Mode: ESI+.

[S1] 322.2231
strong (>30%): 97.065 [C6H9O+] 115.076 [C6H11O2+]
medium (5-30%): 83.049 [C5H7O+] 84.081 86.097 93.070 [C7H9+] 99.044 [C5H7O2+] 101.060 [C5H9O2+] 109.065 [C7H9O+] 111.044 [C6H7O2+] 120.081 123.081 139.076 [C8H11O2+] 141.055 [C7H9O3+] 169.086 [C9H13O3+] 177.055 177.103 177.127 [C12H17O+] 185.117 195.139 [C12H19O2+] 223.134 [C13H19O3+] 249.123
Interpretation: Composition C15H32NO6+; not identified further. It comes off at 1.9 min.

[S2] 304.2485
strong (>30%): 81.070 [C6H9+] 83.086 [C6H11+] 95.086 [C7H11+] 97.065 [C6H9O+] 99.044 [C5H7O2+] 99.081 [C6H11O+] 101.060 [C5H9O2+] 109.101 [C8H13+] 111.081 [C7H11O+] 113.060 [C6H9O2+] 123.117 [C9H15+] 127.076 [C7H11O2+]
medium (5-30%): 55.055 [C4H7+] 57.034 [C3H5O+] 59.050 [C3H7O+] 69.070 [C5H9+] 85.065 [C5H9O+] 107.086 [C8H11+] 121.101 123.081 125.096 [C8H13O+] 211.134
Interpretation: Composition C16H34NO4+; not identified further. Another ion of the same compound would help confirm this. It comes off at 4.1 min.

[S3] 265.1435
strong (>30%): 59.050 [C3H7O+] 71.049 [C4H7O+] 97.065 [C6H9O+] 99.044 [C5H7O2+] 101.060 [C5H9O2+] 109.065 [C7H9O+] 113.060 [C6H9O2+] 115.076 [C6H11O2+] 123.081 135.081 [C9H11O+] 161.096 [C11H13O+] 175.076 [C11H11O2+] 175.112 [C12H15O+] 265.143 [C15H21O4+ precursor]
medium (5-30%): 57.034 [C3H5O+] 95.049 [C6H7O+] 119.086 [C9H11+] 131.071 [C6H11O3+] 165.091 [C10H13O2+] 203.107 [C13H15O2+] 207.063 247.133 [C15H19O3+]
Interpretation: Composition C15H21O4+; not identified further. It comes off at 2.4 min.

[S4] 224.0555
strong (>30%): 162.055 [C9H8NO2+]
medium (5-30%): 163.058
weak (<5%): 134.060 164.034 177.957 178.073 178.086 188.108 200.973 206.118
Interpretation: Ion C10H10NO5+, likely [M+H]+ of C10H9NO5; structure open. It comes off at 0.5 min.
Structure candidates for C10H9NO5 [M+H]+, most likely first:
  2,3-dihydro-3,5-dihydroxy-2-oxo-3-indoleacetic acid, O=C(O)CC1(O)C(=O)Nc2ccc(O)cc21: 0.35
  3-(2-carboxyethanimidoyl)-2-hydroxybenzoic acid, N=C(CC(=O)O)c1cccc(C(=O)O)c1O: 0.03
  other: 0.62

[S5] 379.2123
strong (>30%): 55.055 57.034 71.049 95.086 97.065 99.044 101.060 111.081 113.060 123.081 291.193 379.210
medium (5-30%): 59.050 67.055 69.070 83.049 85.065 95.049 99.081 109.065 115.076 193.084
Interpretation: No annotation. It comes off at 4.1 min.

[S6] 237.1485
strong (>30%): 121.101 123.081 137.096 163.112 [C11H15O+] 179.107 [C11H15O2+]
medium (5-30%): 95.086 [C7H11+] 97.065 [C6H9O+] 101.060 107.086 [C8H11+] 109.065 [C7H9O+] 109.101 [C8H13+] 111.044 113.060 119.086 [C9H11+] 125.096 [C8H13O+] 133.101 [C10H13+] 159.117 [C12H15+] 161.096 [C11H13O+] 177.128 [C12H17O+] 181.086 [C10H13O3+] 219.138 [C14H19O2+] 237.148 [C14H21O3+ precursor]
Interpretation: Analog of Walleminone (C=C1CC(O)C(O)C(C)C(=O)CC2C1CC2(C)C); mass difference -16.0313, -CH4. (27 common, 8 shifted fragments) So [M+H]+ of C14H20O3. The formula is firmer than the structure. It comes off at 3.4 min.

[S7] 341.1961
strong (>30%): 95.086 [C7H11+] 97.065 [C6H9O+] 99.044 [C5H7O2+] 109.065 [C7H9O+] 109.101 [C8H13+] 111.081 [C7H11O+] 113.060 [C6H9O2+] 121.101 123.081 137.097 307.191
medium (5-30%): 99.081 [C6H11O+] 101.060 [C5H9O2+] 107.086 [C8H11+] 111.044 [C6H7O2+] 115.076 [C6H11O2+] 119.086 [C9H11+] 125.097 [C8H13O+] 139.076 [C8H11O2+] 261.185 [C17H25O2+] 263.164 [C16H23O3+] 289.180
Interpretation: Ion formula probably C18H29O6+. It comes off at 4.1 min.

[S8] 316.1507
strong (>30%): 86.097 [C5H12N+] 185.056 [C7H9N2O4+]
medium (5-30%): 70.065 [C4H8N+] 85.040 [C3H5N2O+] 91.890 97.065 [C6H9O+] 109.920 115.050 [C4H7N2O2+] 116.071 [C5H10NO2+] 123.081 132.102 [C6H14NO2+] 141.055 [C7H9O3+] 143.046 [C5H7N2O3+] 153.091 [C9H13O2+] 241.755 260.804
Interpretation: Ion C13H22N3O6+, likely [M+H]+ of C13H21N3O6; structure open. It comes off at 1.7 min.

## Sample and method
Organism or sample type: Mus musculus
MS platform: Q Exactive
Sample: material: feces
Title: Mono-Colonized GF Reporter Mice
